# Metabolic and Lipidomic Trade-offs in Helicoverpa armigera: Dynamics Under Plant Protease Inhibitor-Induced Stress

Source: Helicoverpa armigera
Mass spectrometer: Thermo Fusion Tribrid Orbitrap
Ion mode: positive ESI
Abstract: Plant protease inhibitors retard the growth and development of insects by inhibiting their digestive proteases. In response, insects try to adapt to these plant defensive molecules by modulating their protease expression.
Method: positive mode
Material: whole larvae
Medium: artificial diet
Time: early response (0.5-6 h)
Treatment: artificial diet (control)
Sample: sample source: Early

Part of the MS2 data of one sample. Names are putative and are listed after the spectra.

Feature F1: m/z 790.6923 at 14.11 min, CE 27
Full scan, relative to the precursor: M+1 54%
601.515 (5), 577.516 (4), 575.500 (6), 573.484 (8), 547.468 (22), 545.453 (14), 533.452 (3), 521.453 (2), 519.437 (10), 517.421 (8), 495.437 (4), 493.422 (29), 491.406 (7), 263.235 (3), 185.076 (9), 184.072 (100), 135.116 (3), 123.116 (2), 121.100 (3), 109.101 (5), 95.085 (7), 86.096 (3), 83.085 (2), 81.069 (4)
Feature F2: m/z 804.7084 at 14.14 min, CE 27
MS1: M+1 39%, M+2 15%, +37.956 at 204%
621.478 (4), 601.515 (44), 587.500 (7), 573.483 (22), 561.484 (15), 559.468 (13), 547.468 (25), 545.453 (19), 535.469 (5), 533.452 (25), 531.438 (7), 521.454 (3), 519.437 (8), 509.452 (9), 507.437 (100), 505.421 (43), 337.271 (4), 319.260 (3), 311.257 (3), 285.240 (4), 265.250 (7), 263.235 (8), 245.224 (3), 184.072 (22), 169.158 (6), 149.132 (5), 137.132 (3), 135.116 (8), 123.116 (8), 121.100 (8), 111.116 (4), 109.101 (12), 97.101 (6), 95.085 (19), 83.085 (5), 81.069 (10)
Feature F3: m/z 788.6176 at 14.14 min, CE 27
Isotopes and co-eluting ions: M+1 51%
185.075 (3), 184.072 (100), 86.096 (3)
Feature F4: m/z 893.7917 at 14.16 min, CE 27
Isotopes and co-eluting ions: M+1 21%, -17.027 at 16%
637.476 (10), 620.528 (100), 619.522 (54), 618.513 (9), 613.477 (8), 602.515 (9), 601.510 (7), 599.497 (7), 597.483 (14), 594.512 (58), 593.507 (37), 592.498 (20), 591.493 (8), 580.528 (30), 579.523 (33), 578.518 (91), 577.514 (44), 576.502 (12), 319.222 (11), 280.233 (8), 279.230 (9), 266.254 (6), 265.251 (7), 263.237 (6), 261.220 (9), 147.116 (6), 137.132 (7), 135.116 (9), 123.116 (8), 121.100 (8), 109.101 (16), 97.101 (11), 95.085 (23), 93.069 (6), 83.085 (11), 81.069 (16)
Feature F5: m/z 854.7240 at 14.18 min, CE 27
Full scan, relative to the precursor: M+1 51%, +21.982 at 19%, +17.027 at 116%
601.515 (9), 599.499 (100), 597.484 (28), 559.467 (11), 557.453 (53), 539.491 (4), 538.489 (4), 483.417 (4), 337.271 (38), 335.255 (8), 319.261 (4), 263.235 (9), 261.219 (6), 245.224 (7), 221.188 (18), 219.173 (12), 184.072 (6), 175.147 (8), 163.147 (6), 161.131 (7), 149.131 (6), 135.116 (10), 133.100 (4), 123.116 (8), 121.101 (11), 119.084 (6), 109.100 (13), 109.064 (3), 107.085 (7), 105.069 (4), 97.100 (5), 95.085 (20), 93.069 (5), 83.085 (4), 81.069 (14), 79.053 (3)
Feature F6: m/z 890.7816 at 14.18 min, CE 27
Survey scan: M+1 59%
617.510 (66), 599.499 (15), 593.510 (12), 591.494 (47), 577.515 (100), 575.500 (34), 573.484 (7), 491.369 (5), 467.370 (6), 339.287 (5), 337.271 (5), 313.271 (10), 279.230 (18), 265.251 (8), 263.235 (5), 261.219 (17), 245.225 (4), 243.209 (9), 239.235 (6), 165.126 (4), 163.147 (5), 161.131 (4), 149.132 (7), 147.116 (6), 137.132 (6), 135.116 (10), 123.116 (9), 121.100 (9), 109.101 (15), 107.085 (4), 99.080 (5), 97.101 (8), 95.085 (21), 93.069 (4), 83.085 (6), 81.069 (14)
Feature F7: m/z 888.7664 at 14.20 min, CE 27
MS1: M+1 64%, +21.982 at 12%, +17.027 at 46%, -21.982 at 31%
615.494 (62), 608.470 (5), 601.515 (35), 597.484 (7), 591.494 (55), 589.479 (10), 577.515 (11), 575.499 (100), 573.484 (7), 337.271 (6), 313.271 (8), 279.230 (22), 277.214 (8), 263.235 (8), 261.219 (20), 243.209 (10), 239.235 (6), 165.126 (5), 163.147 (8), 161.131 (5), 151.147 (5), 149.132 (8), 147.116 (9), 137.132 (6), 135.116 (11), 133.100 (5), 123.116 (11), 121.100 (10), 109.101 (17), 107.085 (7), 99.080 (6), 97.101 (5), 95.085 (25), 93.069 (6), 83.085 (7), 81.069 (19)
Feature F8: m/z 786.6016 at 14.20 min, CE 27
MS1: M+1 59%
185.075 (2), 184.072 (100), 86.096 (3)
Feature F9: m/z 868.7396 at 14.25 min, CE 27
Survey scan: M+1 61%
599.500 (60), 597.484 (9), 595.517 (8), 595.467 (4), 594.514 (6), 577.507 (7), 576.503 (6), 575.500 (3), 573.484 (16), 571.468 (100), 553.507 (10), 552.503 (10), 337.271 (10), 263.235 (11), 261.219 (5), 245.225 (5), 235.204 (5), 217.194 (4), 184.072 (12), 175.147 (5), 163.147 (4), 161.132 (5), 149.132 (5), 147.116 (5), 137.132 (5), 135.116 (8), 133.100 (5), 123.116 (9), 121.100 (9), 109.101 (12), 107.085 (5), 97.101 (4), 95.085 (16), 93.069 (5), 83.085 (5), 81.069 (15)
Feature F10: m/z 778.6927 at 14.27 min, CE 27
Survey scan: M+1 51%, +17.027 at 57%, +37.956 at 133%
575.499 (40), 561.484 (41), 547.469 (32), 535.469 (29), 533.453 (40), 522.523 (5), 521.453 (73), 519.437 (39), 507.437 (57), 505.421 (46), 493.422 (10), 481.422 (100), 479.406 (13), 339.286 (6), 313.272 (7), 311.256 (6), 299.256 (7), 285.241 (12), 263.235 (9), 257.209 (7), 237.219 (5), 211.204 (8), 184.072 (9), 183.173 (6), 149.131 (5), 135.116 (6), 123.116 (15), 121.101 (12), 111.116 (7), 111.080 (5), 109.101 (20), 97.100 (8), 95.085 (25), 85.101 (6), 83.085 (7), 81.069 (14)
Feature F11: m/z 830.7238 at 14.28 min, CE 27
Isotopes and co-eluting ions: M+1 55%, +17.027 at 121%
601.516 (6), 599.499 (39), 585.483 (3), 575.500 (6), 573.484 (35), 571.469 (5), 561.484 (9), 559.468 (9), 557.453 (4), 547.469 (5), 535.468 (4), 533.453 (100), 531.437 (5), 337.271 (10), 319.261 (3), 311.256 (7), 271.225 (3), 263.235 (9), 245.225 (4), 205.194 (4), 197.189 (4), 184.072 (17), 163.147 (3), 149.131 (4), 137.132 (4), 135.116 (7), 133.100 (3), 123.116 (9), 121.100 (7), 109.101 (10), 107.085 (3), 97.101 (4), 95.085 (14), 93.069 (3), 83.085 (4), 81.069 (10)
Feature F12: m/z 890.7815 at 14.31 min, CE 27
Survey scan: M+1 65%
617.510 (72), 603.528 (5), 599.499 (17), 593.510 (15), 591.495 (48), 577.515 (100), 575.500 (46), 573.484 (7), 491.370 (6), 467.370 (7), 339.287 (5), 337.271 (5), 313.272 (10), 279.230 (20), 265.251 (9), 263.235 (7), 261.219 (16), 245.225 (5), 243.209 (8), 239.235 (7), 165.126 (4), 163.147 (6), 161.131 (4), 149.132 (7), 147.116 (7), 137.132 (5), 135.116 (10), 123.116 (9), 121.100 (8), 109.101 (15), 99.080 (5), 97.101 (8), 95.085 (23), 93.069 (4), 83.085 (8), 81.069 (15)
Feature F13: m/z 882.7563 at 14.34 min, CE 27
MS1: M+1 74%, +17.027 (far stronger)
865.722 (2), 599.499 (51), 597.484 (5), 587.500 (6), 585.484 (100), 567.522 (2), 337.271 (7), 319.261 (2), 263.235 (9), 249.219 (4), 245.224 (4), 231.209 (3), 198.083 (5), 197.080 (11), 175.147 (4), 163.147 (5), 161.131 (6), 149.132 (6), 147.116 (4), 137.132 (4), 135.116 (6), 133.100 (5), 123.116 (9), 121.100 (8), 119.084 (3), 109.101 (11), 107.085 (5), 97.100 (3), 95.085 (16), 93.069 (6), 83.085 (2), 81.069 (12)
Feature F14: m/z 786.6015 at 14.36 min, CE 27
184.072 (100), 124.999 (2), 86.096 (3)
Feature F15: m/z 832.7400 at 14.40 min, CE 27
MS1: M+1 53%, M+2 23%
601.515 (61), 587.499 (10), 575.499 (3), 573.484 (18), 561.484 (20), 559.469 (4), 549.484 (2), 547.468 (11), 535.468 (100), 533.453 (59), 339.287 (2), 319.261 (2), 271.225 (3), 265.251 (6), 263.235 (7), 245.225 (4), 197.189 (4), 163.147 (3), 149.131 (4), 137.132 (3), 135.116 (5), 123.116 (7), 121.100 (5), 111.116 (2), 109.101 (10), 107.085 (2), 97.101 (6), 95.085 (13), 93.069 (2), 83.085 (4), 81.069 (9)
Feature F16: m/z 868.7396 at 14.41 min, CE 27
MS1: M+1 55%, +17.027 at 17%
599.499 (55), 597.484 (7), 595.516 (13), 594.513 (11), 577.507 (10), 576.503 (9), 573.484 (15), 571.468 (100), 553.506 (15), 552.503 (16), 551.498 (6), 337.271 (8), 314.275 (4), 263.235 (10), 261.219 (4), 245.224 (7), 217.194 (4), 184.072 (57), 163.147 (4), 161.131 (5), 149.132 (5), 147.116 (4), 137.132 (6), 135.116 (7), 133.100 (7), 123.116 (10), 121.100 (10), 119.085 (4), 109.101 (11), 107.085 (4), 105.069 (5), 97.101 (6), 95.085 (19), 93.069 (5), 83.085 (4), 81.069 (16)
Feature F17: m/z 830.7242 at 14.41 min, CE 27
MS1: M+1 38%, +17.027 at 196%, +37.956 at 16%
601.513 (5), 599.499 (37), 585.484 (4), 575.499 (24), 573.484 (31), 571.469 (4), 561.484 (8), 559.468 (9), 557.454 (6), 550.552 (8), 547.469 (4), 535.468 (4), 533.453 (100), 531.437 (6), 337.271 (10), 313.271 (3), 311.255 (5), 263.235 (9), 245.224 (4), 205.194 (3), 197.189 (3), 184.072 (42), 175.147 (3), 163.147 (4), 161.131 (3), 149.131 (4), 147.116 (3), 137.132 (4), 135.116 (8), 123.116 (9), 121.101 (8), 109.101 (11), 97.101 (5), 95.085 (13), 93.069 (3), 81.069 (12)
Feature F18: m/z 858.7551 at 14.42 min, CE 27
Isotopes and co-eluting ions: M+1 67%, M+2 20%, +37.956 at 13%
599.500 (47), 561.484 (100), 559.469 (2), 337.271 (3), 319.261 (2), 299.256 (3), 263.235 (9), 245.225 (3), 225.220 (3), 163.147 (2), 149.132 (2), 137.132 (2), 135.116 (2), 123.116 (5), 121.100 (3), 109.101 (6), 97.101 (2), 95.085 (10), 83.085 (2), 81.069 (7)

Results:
F1 (790.6923): triacylglycerol; TG 46:3; C49H88O6; [M+NH4]+. Sum composition; the individual chains are not resolved.
Peak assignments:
- 81.069: C6H9+
- 95.085: C7H11+
- 109.101: C8H13+
- 491.406: C31H55O4+
- 493.422: C31H57O4+
- 495.437: C31H59O4+
- 517.421: C33H57O4+
- 519.437: C33H59O4+
- 545.453: C35H61O4+
- 547.468: C35H63O4+
- 573.484: C37H65O4+
- 575.500: C37H67O4+
- 601.515: C39H69O4+
F2 (804.7084): Level 3: TG 47:3 | C50H90O6 | [M+NH4]+. Sum composition; the individual chains are not resolved.
Peak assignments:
- 81.069: C6H9+
- 83.085: C6H11+
- 95.085: C7H11+
- 97.101: C7H13+
- 109.101: C8H13+
- 121.100: C9H13+
- 123.116: C9H15+
- 135.116: C10H15+
- 149.132: C11H17+
- 169.158: C11H21O+
- 263.235: C18H31O+
- 265.250: C18H33O+
- 337.271: C21H37O3+
- 505.421: C32H57O4+
- 507.437: C32H59O4+
- 509.452: C32H61O4+
- 519.437: C33H59O4+
- 531.438: C34H59O4+
- 533.452: C34H61O4+
- 535.469: C34H63O4+
- 545.453: C35H61O4+
- 547.468: C35H63O4+
- 559.468: C36H63O4+
- 561.484: C36H65O4+
- 573.483: C37H65O4+
- 587.500: C38H67O4+
- 601.515: C39H69O4+
F3 (788.6176): Likely formula C44H86NO8P ([M+H]+, ion C44H87NO8P+). Class: Glycerophospholipids.
Peak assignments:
- 184.072: C5H15NO4P+
F4 (893.7917): Composition C54H105N2O7+; not identified further. Another ion of the same compound would help confirm this.
Peak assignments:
- 81.069: C6H9+
- 83.085: C6H11+
- 93.069: C7H9+
- 95.085: C7H11+
- 97.101: C7H13+
- 109.101: C8H13+
- 121.100: C9H13+
- 123.116: C9H15+
- 135.116: C10H15+
- 137.132: C10H17+
- 147.116: C11H15+
- 261.220: C18H29O+
- 265.251: C18H33O+
- 279.230: C18H31O2+
- 577.514: C37H69O4+
- 580.528: C36H70NO4+
- 591.493: C37H67O5+
- 593.507: C32H69N2O7+
- 599.497: C34H67N2O6+
- 601.510: C34H69N2O6+
- 613.477: C34H65N2O7+
- 619.522: C34H71N2O7+
F5 (854.7240): Lipid: TG 51:6 (C54H92O6, [M+NH4]+).
Peak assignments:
- 81.069: C6H9+
- 83.085: C6H11+
- 93.069: C7H9+
- 95.085: C7H11+
- 97.100: C7H13+
- 105.069: C8H9+
- 107.085: C8H11+
- 109.100: C8H13+
- 119.084: C9H11+
- 121.101: C9H13+
- 123.116: C9H15+
- 133.100: C10H13+
- 135.116: C10H15+
- 149.131: C11H17+
- 161.131: C12H17+
- 163.147: C12H19+
- 175.147: C13H19+
- 219.173: C15H23O+
- 221.188: C15H25O+
- 245.224: C18H29+
- 261.219: C18H29O+
- 263.235: C18H31O+
- 335.255: C21H35O3+
- 337.271: C21H37O3+
- 557.453: C36H61O4+
- 559.467: C36H63O4+
- 597.484: C39H65O4+
- 599.499: C39H67O4+
- 601.515: C39H69O4+
F6 (890.7816): Best ion formula, uncertain: C55H104NO7+.
Peak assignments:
- 81.069: C6H9+
- 83.085: C6H11+
- 93.069: C7H9+
- 95.085: C7H11+
- 97.101: C7H13+
- 99.080: C6H11O+
- 109.101: C8H13+
- 121.100: C9H13+
- 123.116: C9H15+
- 135.116: C10H15+
- 137.132: C10H17+
- 147.116: C11H15+
- 149.132: C11H17+
- 163.147: C12H19+
- 165.126: C11H17O+
- 239.235: C16H31O+
- 243.209: C18H27+
- 245.225: C18H29+
- 261.219: C18H29O+
- 263.235: C18H31O+
- 265.251: C18H33O+
- 279.230: C18H31O2+
- 313.271: C19H37O3+
- 337.271: C21H37O3+
- 339.287: C21H39O3+
- 467.370: C28H51O5+
- 491.369: C30H51O5+
- 573.484: C37H65O4+
- 575.500: C37H67O4+
- 577.515: C37H69O4+
- 591.494: C37H67O5+
- 593.510: C37H69O5+
- 617.510: C39H69O5+
F7 (888.7664): Best ion formula, uncertain: C55H102NO7+.
Peak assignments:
- 81.069: C6H9+
- 83.085: C6H11+
- 93.069: C7H9+
- 95.085: C7H11+
- 97.101: C7H13+
- 99.080: C6H11O+
- 107.085: C8H11+
- 109.101: C8H13+
- 121.100: C9H13+
- 123.116: C9H15+
- 133.100: C10H13+
- 135.116: C10H15+
- 137.132: C10H17+
- 147.116: C11H15+
- 149.132: C11H17+
- 151.147: C11H19+
- 161.131: C12H17+
- 163.147: C12H19+
- 165.126: C11H17O+
- 239.235: C16H31O+
- 243.209: C18H27+
- 261.219: C18H29O+
- 263.235: C18H31O+
- 277.214: C18H29O2+
- 279.230: C18H31O2+
- 313.271: C19H37O3+
- 337.271: C21H37O3+
- 573.484: C37H65O4+
- 575.499: C37H67O4+
- 577.515: C37H69O4+
- 589.479: C37H65O5+
- 591.494: C37H67O5+
- 601.515: C39H69O4+
- 615.494: C39H67O5+
F8 (786.6016): Composition C44H85NO8P+; not identified further. Class: Glycerophospholipids.
Peak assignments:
- 184.072: C5H15NO4P+
F9 (868.7396): Level 3: TG 52:6 | C55H94O6 | [M+NH4]+. Sum composition; the individual chains are not resolved.
Peak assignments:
- 81.069: C6H9+
- 83.085: C6H11+
- 93.069: C7H9+
- 95.085: C7H11+
- 97.101: C7H13+
- 107.085: C8H11+
- 109.101: C8H13+
- 121.100: C9H13+
- 123.116: C9H15+
- 133.100: C10H13+
- 135.116: C10H15+
- 137.132: C10H17+
- 147.116: C11H15+
- 149.132: C11H17+
- 161.132: C12H17+
- 175.147: C13H19+
- 217.194: C16H25+
- 235.204: C16H27O+
- 245.225: C18H29+
- 261.219: C18H29O+
- 263.235: C18H31O+
- 337.271: C21H37O3+
- 571.468: C37H63O4+
- 573.484: C37H65O4+
- 597.484: C39H65O4+
- 599.500: C39H67O4+
F10 (778.6927): Level 3: TG 45:2 | C48H88O6 | [M+NH4]+. Sum composition; the individual chains are not resolved.
Peak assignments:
- 81.069: C6H9+
- 83.085: C6H11+
- 85.101: C6H13+
- 95.085: C7H11+
- 97.100: C7H13+
- 109.101: C8H13+
- 111.080: C7H11O+
- 111.116: C8H15+
- 121.101: C9H13+
- 123.116: C9H15+
- 135.116: C10H15+
- 149.131: C11H17+
- 183.173: C12H23O+
- 211.204: C14H27O+
- 237.219: C16H29O+
- 257.209: C15H29O3+
- 263.235: C18H31O+
- 285.241: C17H33O3+
- 299.256: C18H35O3+
- 311.256: C19H35O3+
- 313.272: C19H37O3+
- 339.286: C21H39O3+
- 479.406: C30H55O4+
- 481.422: C30H57O4+
- 493.422: C31H57O4+
- 505.421: C32H57O4+
- 507.437: C32H59O4+
- 519.437: C33H59O4+
- 521.453: C33H61O4+
- 522.523: C34H68NO2+
- 533.453: C34H61O4+
- 535.469: C34H63O4+
- 547.469: C35H63O4+
- 561.484: C36H65O4+
- 575.499: C37H67O4+
F11 (830.7238): triacylglycerol; TG 49:4; C52H92O6; [M+NH4]+. Sum composition; the individual chains are not resolved.
Peak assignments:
- 81.069: C6H9+
- 95.085: C7H11+
- 97.101: C7H13+
- 109.101: C8H13+
- 121.100: C9H13+
- 123.116: C9H15+
- 135.116: C10H15+
- 149.131: C11H17+
- 263.235: C18H31O+
- 311.256: C19H35O3+
- 337.271: C21H37O3+
- 531.437: C34H59O4+
- 533.453: C34H61O4+
- 535.468: C34H63O4+
- 547.469: C35H63O4+
- 559.468: C36H63O4+
- 561.484: C36H65O4+
- 571.469: C37H63O4+
- 573.484: C37H65O4+
- 575.500: C37H67O4+
- 599.499: C39H67O4+
- 601.516: C39H69O4+
F12 (890.7815): Best ion formula, uncertain: C55H104NO7+.
Peak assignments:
- 81.069: C6H9+
- 83.085: C6H11+
- 93.069: C7H9+
- 95.085: C7H11+
- 97.101: C7H13+
- 99.080: C6H11O+
- 109.101: C8H13+
- 121.100: C9H13+
- 123.116: C9H15+
- 135.116: C10H15+
- 137.132: C10H17+
- 147.116: C11H15+
- 149.132: C11H17+
- 161.131: C12H17+
- 163.147: C12H19+
- 165.126: C11H17O+
- 239.235: C16H31O+
- 243.209: C18H27+
- 245.225: C18H29+
- 261.219: C18H29O+
- 263.235: C18H31O+
- 265.251: C18H33O+
- 279.230: C18H31O2+
- 313.272: C19H37O3+
- 337.271: C21H37O3+
- 339.287: C21H39O3+
- 467.370: C28H51O5+
- 491.370: C30H51O5+
- 573.484: C37H65O4+
- 575.500: C37H67O4+
- 577.515: C37H69O4+
- 591.495: C37H67O5+
- 593.510: C37H69O5+
- 617.510: C39H69O5+
F13 (882.7563): [M+NH4]+ of TG 53:6, C56H96O6 (rule-based lipid annotation).
Peak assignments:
- 81.069: C6H9+
- 93.069: C7H9+
- 95.085: C7H11+
- 107.085: C8H11+
- 109.101: C8H13+
- 121.100: C9H13+
- 123.116: C9H15+
- 133.100: C10H13+
- 135.116: C10H15+
- 149.132: C11H17+
- 161.131: C12H17+
- 163.147: C12H19+
- 197.080: C10H13O4+
- 245.224: C18H29+
- 249.219: C17H29O+
- 263.235: C18H31O+
- 337.271: C21H37O3+
- 585.484: C38H65O4+
- 587.500: C38H67O4+
- 597.484: C39H65O4+
- 599.499: C39H67O4+
F14 (786.6015): Composition C44H85NO8P+; not identified further. Class: Glycerophospholipids.
Peak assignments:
- 184.072: C5H15NO4P+
F15 (832.7400): [M+NH4]+ of TG 49:3, C52H94O6 (rule-based lipid annotation). Only the total of carbons and double bonds is known.
Peak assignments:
- 81.069: C6H9+
- 83.085: C6H11+
- 95.085: C7H11+
- 97.101: C7H13+
- 109.101: C8H13+
- 121.100: C9H13+
- 123.116: C9H15+
- 135.116: C10H15+
- 197.189: C13H25O+
- 263.235: C18H31O+
- 265.251: C18H33O+
- 533.453: C34H61O4+
- 535.468: C34H63O4+
- 547.468: C35H63O4+
- 561.484: C36H65O4+
- 573.484: C37H65O4+
- 587.499: C38H67O4+
- 601.515: C39H69O4+
F16 (868.7396): triacylglycerol; TG 52:6; C55H94O6; [M+NH4]+. Only the total of carbons and double bonds is known.
Peak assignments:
- 81.069: C6H9+
- 83.085: C6H11+
- 93.069: C7H9+
- 95.085: C7H11+
- 97.101: C7H13+
- 105.069: C8H9+
- 107.085: C8H11+
- 109.101: C8H13+
- 119.085: C9H11+
- 121.100: C9H13+
- 123.116: C9H15+
- 133.100: C10H13+
- 135.116: C10H15+
- 137.132: C10H17+
- 147.116: C11H15+
- 149.132: C11H17+
- 161.131: C12H17+
- 163.147: C12H19+
- 217.194: C16H25+
- 245.224: C18H29+
- 261.219: C18H29O+
- 263.235: C18H31O+
- 337.271: C21H37O3+
- 551.498: C35H67O4+
- 571.468: C37H63O4+
- 573.484: C37H65O4+
- 597.484: C39H65O4+
- 599.499: C39H67O4+
F17 (830.7242): [M+NH4]+ of TG 49:4, C52H92O6 (rule-based lipid annotation). Only the total of carbons and double bonds is known.
Peak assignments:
- 81.069: C6H9+
- 95.085: C7H11+
- 97.101: C7H13+
- 109.101: C8H13+
- 121.101: C9H13+
- 123.116: C9H15+
- 135.116: C10H15+
- 149.131: C11H17+
- 245.224: C18H29+
- 263.235: C18H31O+
- 311.255: C19H35O3+
- 337.271: C21H37O3+
- 531.437: C34H59O4+
- 533.453: C34H61O4+
- 535.468: C34H63O4+
- 547.469: C35H63O4+
- 550.552: C36H72NO2+
- 557.454: C36H61O4+
- 559.468: C36H63O4+
- 561.484: C36H65O4+
- 571.469: C37H63O4+
- 573.484: C37H65O4+
- 575.499: C37H67O4+
- 599.499: C39H67O4+
- 601.513: C39H69O4+
F18 (858.7551): [M+NH4]+ of TG 51:4, C54H96O6 (rule-based lipid annotation). Sum composition; the individual chains are not resolved.
Peak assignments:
- 81.069: C6H9+
- 95.085: C7H11+
- 109.101: C8H13+
- 123.116: C9H15+
- 263.235: C18H31O+
- 561.484: C36H65O4+
- 599.500: C39H67O4+
